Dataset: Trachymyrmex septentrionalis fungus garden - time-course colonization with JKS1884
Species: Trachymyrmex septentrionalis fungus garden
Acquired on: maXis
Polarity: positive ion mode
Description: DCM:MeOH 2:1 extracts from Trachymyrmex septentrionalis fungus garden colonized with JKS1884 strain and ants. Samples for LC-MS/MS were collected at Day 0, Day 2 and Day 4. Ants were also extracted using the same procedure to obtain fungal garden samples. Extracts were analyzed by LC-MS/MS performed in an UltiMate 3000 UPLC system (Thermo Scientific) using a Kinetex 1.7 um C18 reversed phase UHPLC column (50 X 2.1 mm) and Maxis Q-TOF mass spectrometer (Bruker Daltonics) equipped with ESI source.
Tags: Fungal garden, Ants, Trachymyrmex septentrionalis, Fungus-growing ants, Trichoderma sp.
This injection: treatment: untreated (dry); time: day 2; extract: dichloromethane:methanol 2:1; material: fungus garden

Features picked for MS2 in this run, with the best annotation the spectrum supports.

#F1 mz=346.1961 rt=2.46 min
187.1090	999 = C8H15N2O3+ (C7H13NO3 lost)
142.0884	377
201.1239	331 = C9H17N2O3+ (C6H11NO3 lost)
127.0932	200
141.1054	156
202.1270	151
183.1138	140 = C9H15N2O2+ (C6H13NO4 lost)
212.0918	110 = C10H14NO4+ (C5H14N2O2 lost)
198.0761	107 = C9H12NO4+ (C6H16N2O2 lost)
188.1128	92
169.0992	89
152.0749	68
170.0777	68 = C3H12N3O5+ (C12H16O lost)
155.0838	63
156.1011	59
229.1198	59 = C10H17N2O4+ (C5H11NO2 lost)
183.0711	54
116.0387	51
138.0948	50
173.0940	50 = C7H13N2O3+ (C8H15NO3 lost)
129.0700	49 = C10H9+
166.0890	46
Assignment: Ion C15H28N3O6+, likely [M+H]+ of C15H27N3O6; structure open. Confidence 0.96.

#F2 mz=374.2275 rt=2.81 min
215.1408	999 = C10H19N2O3+ (C7H13NO3 lost)
197.1305	810 = C10H17N2O2+ (C7H15NO4 lost)
196.1479	240
158.1182	144 = C8H16NO2+
198.1348	129
243.0923	115
170.1200	114
102.0621	113
129.0693	110
245.1860	96 = C12H25N2O3+ (C5H7NO3 lost)
159.0922	93 = C10H11N2+
214.1585	91
216.1432	88
169.1322	76
216.0846	74
237.1397	69
132.1061	67
98.1024	66
198.0793	65
262.1316	64 = C11H20NO6+ (C6H12N2 lost)
152.1100	60
224.1380	60
Assignment: Ion C17H32N3O6+, likely [M+H]+ of C17H31N3O6; structure open. Confidence 0.90.

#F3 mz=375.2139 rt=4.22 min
375.2133	999 = precursor
357.2032	667 = C20H30NaO4+ (H2O lost)
339.1927	237
373.1986	214
358.2113	87 = C20H31NaO4+•
299.1604	83
121.0705	72
165.0981	71
123.1189	69
227.1396	66
219.1301	63
171.1200	63
185.1362	62
249.1615	62
211.1509	61
283.1754	55
201.1362	53
283.0982	52
331.2268	52 = C19H32NaO3+ (CO2 lost)
241.1950	51
315.1626	50
169.1065	50
Assignment: Composition C20H32NaO5+; not identified further. Confidence 0.97.

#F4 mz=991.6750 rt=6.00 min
496.3381	999
497.3418	284
184.0749	219 = C5H15NO4P+
104.1124	116
478.3269	56
498.3423	48
991.6709	45 = precursor
518.3192	29
Assignment: Composition C48H101N2O14P2+; not identified further. Class: Glycerophospholipids. Confidence 0.98.

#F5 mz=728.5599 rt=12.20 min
184.0748	999 = C5H15NO4P+
337.2735	381 = C21H37O3+
587.5315	102
339.2864	66
338.2737	59
392.2939	43 = C20H43NO4P+
307.2997	41 = C21H39O+
306.2807	40
589.5457	37
185.0815	30
542.4894	30
320.8643	27
588.5397	25
245.2245	23
340.2884	22
97.1068	22
590.5555	20
Assignment: Composition C41H79NO7P+; not identified further. Class: Glycerophospholipids. Confidence 0.94.
